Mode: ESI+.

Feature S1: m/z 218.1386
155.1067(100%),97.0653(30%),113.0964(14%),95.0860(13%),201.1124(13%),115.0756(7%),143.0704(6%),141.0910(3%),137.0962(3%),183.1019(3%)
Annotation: Composition C10H20NO4+; not identified further. RT = 262 s.
Assigned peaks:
- 95.0860 = C7H11+
- 97.0653 = C6H9O+
- 113.0964 = C7H13O+
- 115.0756 = C6H11O2+
- 143.0704 = C7H11O3+
- 155.1067 = C9H15O2+
- 201.1124 = C10H17O4+

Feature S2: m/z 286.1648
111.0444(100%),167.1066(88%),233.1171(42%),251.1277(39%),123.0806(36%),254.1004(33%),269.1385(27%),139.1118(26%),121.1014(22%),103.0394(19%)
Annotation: Ion C14H24NO5+, likely [M+NH4]+ of C14H20O5; structure open. RT = 263 s.
Assigned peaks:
- 103.0394 = C4H7O3+
- 111.0444 = C6H7O2+
- 139.1118 = C9H15O+
- 167.1066 = C10H15O2+
- 233.1171 = C14H17O3+
- 251.1277 = C14H19O4+
- 269.1385 = C14H21O5+

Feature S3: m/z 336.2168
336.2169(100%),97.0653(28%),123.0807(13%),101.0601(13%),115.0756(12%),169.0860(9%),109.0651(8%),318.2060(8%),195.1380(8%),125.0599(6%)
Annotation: Composition C19H30NO4+; not identified further. RT = 264 s.
Assigned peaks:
- 97.0653 = C6H9O+
- 101.0601 = C5H9O2+
- 109.0651 = C7H9O+
- 115.0756 = C6H11O2+
- 125.0599 = C7H9O2+
- 169.0860 = C9H13O3+
- 195.1380 = C12H19O2+
- 336.2169 = precursor

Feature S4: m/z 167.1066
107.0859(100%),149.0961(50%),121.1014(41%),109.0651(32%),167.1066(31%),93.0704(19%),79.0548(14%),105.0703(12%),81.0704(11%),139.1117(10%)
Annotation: Composition C10H15O2+; not identified further. May be an in-source fragment. RT = 265 s.
Assigned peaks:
- 79.0548 = C6H7+
- 81.0704 = C6H9+
- 93.0704 = C7H9+
- 105.0703 = C8H9+
- 107.0859 = C8H11+
- 109.0651 = C7H9O+
- 139.1117 = C9H15O+
- 149.0961 = C10H13O+
- 167.1066 = precursor

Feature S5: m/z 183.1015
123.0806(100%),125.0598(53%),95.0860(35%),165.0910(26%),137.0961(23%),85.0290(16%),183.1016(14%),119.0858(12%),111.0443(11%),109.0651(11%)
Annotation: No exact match. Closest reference: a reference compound, COc1ccc(OC)c(CCN)c1 ([M+H]+ 182.1176), shifted by +0.9840 (+O -HN). Ion C10H15O3+, neutral C10H14O3. The scaffold is a hypothesis. RT = 265 s.
Assigned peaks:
- 95.0860 = C7H11+
- 109.0651 = C7H9O+
- 111.0443 = C6H7O2+
- 119.0858 = C9H11+
- 125.0598 = C7H9O2+
- 165.0910 = C10H13O2+
- 183.1016 = precursor

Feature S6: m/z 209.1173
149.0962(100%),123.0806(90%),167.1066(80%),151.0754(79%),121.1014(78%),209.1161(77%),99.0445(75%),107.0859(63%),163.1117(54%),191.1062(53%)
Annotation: No annotation. RT = 267 s

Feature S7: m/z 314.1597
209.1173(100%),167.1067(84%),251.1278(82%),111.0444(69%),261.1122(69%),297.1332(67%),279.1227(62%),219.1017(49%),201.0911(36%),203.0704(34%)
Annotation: Ion C15H24NO6+, likely [M+NH4]+ of C15H20O6; structure open. RT = 270 s.
Assigned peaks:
- 111.0444 = C6H7O2+
- 167.1067 = C10H15O2+
- 201.0911 = C13H13O2+
- 203.0704 = C12H11O3+
- 209.1173 = C12H17O3+
- 219.1017 = C13H15O3+
- 251.1278 = C14H19O4+
- 261.1122 = C15H17O4+
- 279.1227 = C15H19O5+
- 297.1332 = C15H21O6+

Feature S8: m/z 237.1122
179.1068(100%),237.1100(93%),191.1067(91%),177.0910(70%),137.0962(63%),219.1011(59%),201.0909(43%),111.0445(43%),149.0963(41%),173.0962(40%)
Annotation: Unassigned. RT = 270 s

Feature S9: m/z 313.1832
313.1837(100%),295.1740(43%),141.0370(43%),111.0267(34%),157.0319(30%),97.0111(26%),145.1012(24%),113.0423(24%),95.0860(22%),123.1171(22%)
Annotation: Precursor ion composition C17H29O3S+; no structure assigned. RT = 271 s.
Assigned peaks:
- 95.0860 = C7H11+
- 97.0111 = C5H5S+
- 111.0267 = C6H7S+
- 113.0423 = C6H9S+
- 141.0370 = C7H9OS+
- 145.1012 = C11H13+
- 157.0319 = C7H9O2S+
- 295.1740 = C17H27O2S+
- 313.1837 = precursor

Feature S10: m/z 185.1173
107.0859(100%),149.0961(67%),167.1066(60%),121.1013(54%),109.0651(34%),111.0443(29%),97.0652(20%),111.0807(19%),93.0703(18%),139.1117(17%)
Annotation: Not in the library, but it fragments like Loliolide (CC1(C)CC(O)CC2(C)OC(=O)C=C12) offset by -12.0000 = -C. So [M+H]+ of C10H16O3. The link is tentative. RT = 271 s.
Assigned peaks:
- 93.0703 = C7H9+
- 97.0652 = C6H9O+
- 107.0859 = C8H11+
- 109.0651 = C7H9O+
- 111.0443 = C6H7O2+
- 111.0807 = C7H11O+
- 139.1117 = C9H15O+
- 149.0961 = C10H13O+
- 167.1066 = C10H15O2+

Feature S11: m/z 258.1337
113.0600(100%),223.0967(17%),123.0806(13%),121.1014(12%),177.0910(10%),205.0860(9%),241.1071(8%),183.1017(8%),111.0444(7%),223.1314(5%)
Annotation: Composition C12H20NO5+; not identified further. RT = 273 s.
Assigned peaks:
- 111.0444 = C6H7O2+
- 113.0600 = C6H9O2+
- 177.0910 = C11H13O2+
- 183.1017 = C10H15O3+
- 205.0860 = C12H13O3+
- 223.0967 = C12H15O4+
- 241.1071 = C12H17O5+

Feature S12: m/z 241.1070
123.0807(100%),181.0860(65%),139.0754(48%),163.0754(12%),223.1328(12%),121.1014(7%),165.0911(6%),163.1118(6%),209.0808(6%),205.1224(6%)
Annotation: Ion C12H17O5+, likely [M+H]+ of C12H16O5; structure open. RT = 273 s.
Assigned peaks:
- 163.0754 = C10H11O2+
- 163.1118 = C11H15O+
- 165.0911 = C10H13O2+
- 181.0860 = C10H13O3+
- 209.0808 = C11H13O4+

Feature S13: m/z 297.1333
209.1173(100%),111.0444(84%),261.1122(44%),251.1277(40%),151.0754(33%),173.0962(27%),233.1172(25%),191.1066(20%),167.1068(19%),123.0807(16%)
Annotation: Ion C15H21O6+, likely [M+H]+ of C15H20O6; structure open. RT = 274 s.
Assigned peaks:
- 111.0444 = C6H7O2+
- 151.0754 = C9H11O2+
- 167.1068 = C10H15O2+
- 173.0962 = C12H13O+
- 191.1066 = C12H15O2+
- 209.1173 = C12H17O3+
- 233.1172 = C14H17O3+
- 251.1277 = C14H19O4+
- 261.1122 = C15H17O4+
Possible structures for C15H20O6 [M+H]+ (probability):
- Cyclocalopin A, CC1=CCC2(C(O)C1=O)C1C(C)COC(=O)C1OC2(C)O (11%)
- none of these (89%)

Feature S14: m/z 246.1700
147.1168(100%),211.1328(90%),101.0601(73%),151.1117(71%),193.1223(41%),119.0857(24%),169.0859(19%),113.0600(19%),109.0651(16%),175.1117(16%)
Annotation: Ion C12H24NO4+, likely [M+NH4]+ of C12H20O4; structure open. RT = 275 s.
Assigned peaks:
- 101.0601 = C5H9O2+
- 109.0651 = C7H9O+
- 113.0600 = C6H9O2+
- 119.0857 = C9H11+
- 151.1117 = C10H15O+
- 169.0859 = C9H13O3+
- 175.1117 = C12H15O+
- 193.1223 = C12H17O2+
- 211.1328 = C12H19O3+

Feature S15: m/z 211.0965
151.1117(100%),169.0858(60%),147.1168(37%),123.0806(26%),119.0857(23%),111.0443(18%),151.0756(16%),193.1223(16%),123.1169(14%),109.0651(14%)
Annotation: Ion C11H15O4+, likely [M+H]+ of C11H14O4; structure open. RT = 275 s.
Assigned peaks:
- 109.0651 = C7H9O+
- 111.0443 = C6H7O2+
- 119.0857 = C9H11+
- 151.0756 = C9H11O2+
- 169.0858 = C9H13O3+

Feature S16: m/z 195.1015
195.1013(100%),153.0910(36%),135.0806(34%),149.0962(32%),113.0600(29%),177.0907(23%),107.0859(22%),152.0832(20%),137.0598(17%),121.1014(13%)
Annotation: Composition C11H15O3+; not identified further. RT = 277 s.
Assigned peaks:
- 107.0859 = C8H11+
- 113.0600 = C6H9O2+
- 135.0806 = C9H11O+
- 137.0598 = C8H9O2+
- 149.0962 = C10H13O+
- 152.0832 = C9H12O2+•
- 153.0910 = C9H13O2+
- 177.0907 = C11H13O2+
- 195.1013 = precursor

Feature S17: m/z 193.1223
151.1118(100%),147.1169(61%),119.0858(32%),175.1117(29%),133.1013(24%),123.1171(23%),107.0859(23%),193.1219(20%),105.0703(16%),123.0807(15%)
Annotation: Composition C12H17O2+; not identified further. RT = 278 s.
Assigned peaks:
- 105.0703 = C8H9+
- 107.0859 = C8H11+
- 119.0858 = C9H11+
- 151.1118 = C10H15O+
- 175.1117 = C12H15O+
- 193.1219 = precursor

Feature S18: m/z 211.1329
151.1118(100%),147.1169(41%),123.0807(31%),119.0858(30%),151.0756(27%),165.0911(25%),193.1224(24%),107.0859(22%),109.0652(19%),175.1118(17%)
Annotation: Composition C12H19O3+; not identified further. RT = 279 s.
Assigned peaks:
- 107.0859 = C8H11+
- 109.0652 = C7H9O+
- 119.0858 = C9H11+
- 151.0756 = C9H11O2+
- 151.1118 = C10H15O+
- 165.0911 = C10H13O2+
- 175.1118 = C12H15O+
- 193.1224 = C12H17O2+

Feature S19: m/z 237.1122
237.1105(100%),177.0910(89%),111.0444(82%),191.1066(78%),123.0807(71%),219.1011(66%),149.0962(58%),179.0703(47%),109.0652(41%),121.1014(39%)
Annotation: No annotation. RT = 280 s

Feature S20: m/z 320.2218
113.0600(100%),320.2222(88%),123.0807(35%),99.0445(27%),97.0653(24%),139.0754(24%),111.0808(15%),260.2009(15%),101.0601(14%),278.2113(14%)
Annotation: Composition C19H30NO3+; not identified further. RT = 280 s.
Assigned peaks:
- 97.0653 = C6H9O+
- 99.0445 = C5H7O2+
- 101.0601 = C5H9O2+
- 111.0808 = C7H11O+
- 113.0600 = C6H9O2+
- 260.2009 = C17H26NO+
- 278.2113 = C17H28NO2+
- 320.2222 = precursor

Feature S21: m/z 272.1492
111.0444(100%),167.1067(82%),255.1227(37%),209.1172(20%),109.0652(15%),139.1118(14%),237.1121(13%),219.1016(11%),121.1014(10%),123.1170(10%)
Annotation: Ion C13H22NO5+, likely [M+NH4]+ of C13H18O5; structure open. RT = 282 s.
Assigned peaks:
- 109.0652 = C7H9O+
- 111.0444 = C6H7O2+
- 139.1118 = C9H15O+
- 167.1067 = C10H15O2+
- 209.1172 = C12H17O3+
- 219.1016 = C13H15O3+
- 237.1121 = C13H17O4+
- 255.1227 = C13H19O5+

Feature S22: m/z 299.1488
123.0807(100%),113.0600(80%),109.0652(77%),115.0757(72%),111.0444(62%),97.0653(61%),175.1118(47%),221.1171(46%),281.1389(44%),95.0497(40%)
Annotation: Composition C15H23O6+; not identified further. RT = 285 s.
Assigned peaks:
- 95.0497 = C6H7O+
- 97.0653 = C6H9O+
- 109.0652 = C7H9O+
- 111.0444 = C6H7O2+
- 113.0600 = C6H9O2+
- 115.0757 = C6H11O2+
- 175.1118 = C12H15O+
- 221.1171 = C13H17O3+
- 281.1389 = C15H21O5+

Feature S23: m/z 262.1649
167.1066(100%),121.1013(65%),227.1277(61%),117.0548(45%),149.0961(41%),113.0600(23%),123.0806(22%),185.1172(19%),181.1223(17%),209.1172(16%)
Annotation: Ion C12H24NO5+, likely [M+NH4]+ of C12H20O5; structure open. RT = 286 s.
Assigned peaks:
- 113.0600 = C6H9O2+
- 117.0548 = C5H9O3+
- 149.0961 = C10H13O+
- 167.1066 = C10H15O2+
- 181.1223 = C11H17O2+
- 185.1172 = C10H17O3+
- 209.1172 = C12H17O3+
- 227.1277 = C12H19O4+

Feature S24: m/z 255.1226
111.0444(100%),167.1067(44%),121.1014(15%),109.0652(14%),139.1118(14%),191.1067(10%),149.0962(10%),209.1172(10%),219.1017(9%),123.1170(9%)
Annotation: Composition C13H19O5+; not identified further. RT = 286 s.
Assigned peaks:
- 109.0652 = C7H9O+
- 111.0444 = C6H7O2+
- 139.1118 = C9H15O+
- 149.0962 = C10H13O+
- 167.1067 = C10H15O2+
- 191.1067 = C12H15O2+
- 209.1172 = C12H17O3+
- 219.1017 = C13H15O3+

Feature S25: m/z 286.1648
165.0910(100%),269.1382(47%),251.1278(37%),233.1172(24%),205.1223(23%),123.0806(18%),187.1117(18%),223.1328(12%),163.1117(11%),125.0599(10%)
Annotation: Composition C14H24NO5+; not identified further. RT = 288 s.
Assigned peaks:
- 125.0599 = C7H9O2+
- 163.1117 = C11H15O+
- 165.0910 = C10H13O2+
- 187.1117 = C13H15O+
- 205.1223 = C13H17O2+
- 223.1328 = C13H19O3+
- 233.1172 = C14H17O3+
- 251.1278 = C14H19O4+
- 269.1382 = C14H21O5+

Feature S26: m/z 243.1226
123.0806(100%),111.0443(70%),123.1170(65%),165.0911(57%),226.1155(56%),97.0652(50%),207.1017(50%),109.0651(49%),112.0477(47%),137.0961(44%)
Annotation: Composition C12H19O5+; not identified further. RT = 290 s.
Assigned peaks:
- 97.0652 = C6H9O+
- 109.0651 = C7H9O+
- 111.0443 = C6H7O2+
- 165.0911 = C10H13O2+
- 207.1017 = C12H15O3+

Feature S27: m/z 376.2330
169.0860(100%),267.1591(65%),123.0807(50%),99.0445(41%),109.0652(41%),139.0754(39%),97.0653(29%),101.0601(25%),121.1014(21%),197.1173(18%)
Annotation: Tentative composition C18H34NO7+. RT = 292 s.
Assigned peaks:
- 97.0653 = C6H9O+
- 99.0445 = C5H7O2+
- 101.0601 = C5H9O2+
- 109.0652 = C7H9O+
- 169.0860 = C9H13O3+
- 197.1173 = C11H17O3+
- 267.1591 = C15H23O4+

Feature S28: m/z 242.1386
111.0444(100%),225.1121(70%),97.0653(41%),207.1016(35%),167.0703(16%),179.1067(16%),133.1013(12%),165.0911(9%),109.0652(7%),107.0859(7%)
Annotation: Composition C12H20NO4+; not identified further. RT = 295 s.
Assigned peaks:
- 97.0653 = C6H9O+
- 107.0859 = C8H11+
- 109.0652 = C7H9O+
- 111.0444 = C6H7O2+
- 165.0911 = C10H13O2+
- 167.0703 = C9H11O3+
- 179.1067 = C11H15O2+
- 207.1016 = C12H15O3+
- 225.1121 = C12H17O4+

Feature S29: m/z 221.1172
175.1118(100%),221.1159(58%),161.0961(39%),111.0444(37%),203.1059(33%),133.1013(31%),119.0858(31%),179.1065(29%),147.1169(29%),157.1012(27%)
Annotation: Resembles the [M+H-H2O]+ spectrum of artemisinin (CC1CCC2C(C)C(=O)OC3OC4(C)CCC1C32OO4, m/z 265.1434); the precursor differs by -C2H4O. That gives C13H17O3+. The link is tentative. RT = 300 s.
Assigned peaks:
- 119.0858 = C9H11+
- 157.1012 = C12H13+
- 161.0961 = C11H13O+
- 175.1118 = C12H15O+
- 179.1065 = C11H15O2+
- 221.1159 = precursor

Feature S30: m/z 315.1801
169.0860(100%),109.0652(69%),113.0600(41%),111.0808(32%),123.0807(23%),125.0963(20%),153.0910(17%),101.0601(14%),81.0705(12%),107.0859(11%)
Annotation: Composition C16H27O6+; not identified further. RT = 301 s.
Assigned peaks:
- 81.0705 = C6H9+
- 101.0601 = C5H9O2+
- 107.0859 = C8H11+
- 109.0652 = C7H9O+
- 111.0808 = C7H11O+
- 113.0600 = C6H9O2+
- 153.0910 = C9H13O2+
- 169.0860 = C9H13O3+

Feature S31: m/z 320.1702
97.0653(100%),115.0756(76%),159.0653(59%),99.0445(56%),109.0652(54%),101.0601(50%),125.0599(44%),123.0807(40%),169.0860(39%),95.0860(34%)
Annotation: Ion C14H26NO7+, likely [M+NH4]+ of C14H22O7; structure open. RT = 303 s.
Assigned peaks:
- 95.0860 = C7H11+
- 97.0653 = C6H9O+
- 99.0445 = C5H7O2+
- 101.0601 = C5H9O2+
- 109.0652 = C7H9O+
- 115.0756 = C6H11O2+
- 125.0599 = C7H9O2+
- 159.0653 = C7H11O4+
- 169.0860 = C9H13O3+

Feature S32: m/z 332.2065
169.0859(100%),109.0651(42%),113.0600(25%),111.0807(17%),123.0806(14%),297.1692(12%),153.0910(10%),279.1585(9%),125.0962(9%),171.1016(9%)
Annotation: Ion C16H30NO6+, likely [M+NH4]+ of C16H26O6; structure open. RT = 303 s.
Assigned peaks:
- 109.0651 = C7H9O+
- 111.0807 = C7H11O+
- 113.0600 = C6H9O2+
- 153.0910 = C9H13O2+
- 169.0859 = C9H13O3+
- 171.1016 = C9H15O3+

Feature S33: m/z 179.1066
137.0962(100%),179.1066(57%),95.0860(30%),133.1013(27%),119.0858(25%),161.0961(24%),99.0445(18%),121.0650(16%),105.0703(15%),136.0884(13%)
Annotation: Composition C11H15O2+; not identified further. Class: Organooxygen compounds. Co-elutes with S29, which gives this ion as a fragment: possibly formed in the source. RT = 303 s.
Assigned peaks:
- 95.0860 = C7H11+
- 99.0445 = C5H7O2+
- 105.0703 = C8H9+
- 119.0858 = C9H11+
- 121.0650 = C8H9O+
- 136.0884 = C9H12O+•
- 161.0961 = C11H13O+
- 179.1066 = precursor

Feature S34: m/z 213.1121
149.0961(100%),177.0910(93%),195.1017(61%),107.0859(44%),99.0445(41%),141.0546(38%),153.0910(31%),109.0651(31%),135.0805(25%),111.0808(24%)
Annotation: Composition C11H17O4+; not identified further. RT = 304 s.
Assigned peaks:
- 99.0445 = C5H7O2+
- 107.0859 = C8H11+
- 109.0651 = C7H9O+
- 111.0808 = C7H11O+
- 135.0805 = C9H11O+
- 141.0546 = C7H9O3+
- 149.0961 = C10H13O+
- 153.0910 = C9H13O2+
- 177.0910 = C11H13O2+
- 195.1017 = C11H15O3+

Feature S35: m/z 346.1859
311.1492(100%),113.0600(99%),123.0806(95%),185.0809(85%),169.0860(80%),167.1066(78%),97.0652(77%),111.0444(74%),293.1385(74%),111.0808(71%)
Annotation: Ion C16H28NO7+, likely [M+NH4]+ of C16H24O7; structure open. RT = 304 s.
Assigned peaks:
- 97.0652 = C6H9O+
- 111.0444 = C6H7O2+
- 111.0808 = C7H11O+
- 113.0600 = C6H9O2+
- 167.1066 = C10H15O2+
- 169.0860 = C9H13O3+
- 185.0809 = C9H13O4+
- 293.1385 = C16H21O5+
- 311.1492 = C16H23O6+

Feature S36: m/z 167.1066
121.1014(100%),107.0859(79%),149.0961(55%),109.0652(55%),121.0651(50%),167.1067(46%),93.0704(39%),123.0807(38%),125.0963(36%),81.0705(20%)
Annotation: Composition C10H15O2+; not identified further. RT = 304 s.
Assigned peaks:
- 81.0705 = C6H9+
- 93.0704 = C7H9+
- 107.0859 = C8H11+
- 109.0652 = C7H9O+
- 121.0651 = C8H9O+
- 149.0961 = C10H13O+
- 167.1067 = precursor

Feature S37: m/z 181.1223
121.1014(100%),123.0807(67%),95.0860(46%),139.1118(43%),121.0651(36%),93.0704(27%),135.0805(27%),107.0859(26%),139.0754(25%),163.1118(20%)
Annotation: Composition C11H17O2+; not identified further. RT = 310 s.
Assigned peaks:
- 93.0704 = C7H9+
- 95.0860 = C7H11+
- 107.0859 = C8H11+
- 121.0651 = C8H9O+
- 135.0805 = C9H11O+
- 139.1118 = C9H15O+
- 163.1118 = C11H15O+

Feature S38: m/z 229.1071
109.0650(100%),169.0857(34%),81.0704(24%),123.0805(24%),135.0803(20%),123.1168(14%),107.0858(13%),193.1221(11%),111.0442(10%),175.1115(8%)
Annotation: Ion C11H17O5+, likely [M+H]+ of C11H16O5; structure open. RT = 311 s.
Assigned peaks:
- 81.0704 = C6H9+
- 107.0858 = C8H11+
- 109.0650 = C7H9O+
- 111.0442 = C6H7O2+
- 135.0803 = C9H11O+
- 169.0857 = C9H13O3+

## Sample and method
Source given for the study: environmental samples
Acquired on: Q Exactive
Setting: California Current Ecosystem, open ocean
Material: seawater dissolved organic matter
Extract: solid-phase extraction, PPL cartridge
Study: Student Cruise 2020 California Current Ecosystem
